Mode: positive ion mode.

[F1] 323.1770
169.0759:5 C11H9N2+ loss of C9H14O2; 181.0778:9; 182.0844:13; 183.0897:5; 207.0937:4; 218.0929:5; 219.0987:4; 220.1073:7; 233.1068:5 C16H13N2+ loss of C4H10O2; 234.1196:13; 235.1191:6; 246.1264:5 C18H16N+ loss of C2H7NO2; 247.1233:4 C17H15N2+ loss of C3H8O2; 248.1231:5; 263.1529:9 C18H19N2+ loss of C2H4O2; 291.1486:100 C19H19N2O+ loss of CH4O; 291.2990:6; 292.1519:33; 293.1555:4
Interpretation: C20H22N2O2, seen as [M+H]+. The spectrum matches Akuammicine, CC=C1CN2CCC34C(=Nc5ccccc53)C(C(=O)OC)C1CC24 (MSI level 2).

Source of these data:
Study design: A reference library of tandem mass spectra of 172 purified monoterpene indole alkaloids was recorded on an LC-ESI-QTOF instrument. Each run is one pure compound, and the library is used for dereplication and molecular networking. There is no experimental group comparison.
Sample metadata: method: LC-ESI-QTOF positive mode, C18, MS/MS 30/50/70 eV; extract: methanol; material: pure compound standard: Akuammicine; run type: standard
Title: MetaboLights MTBLS142 - GNPS Collected tandem mass spectrometry data on monoterpene indole alkaloids from natural product chemistry research
MassIVE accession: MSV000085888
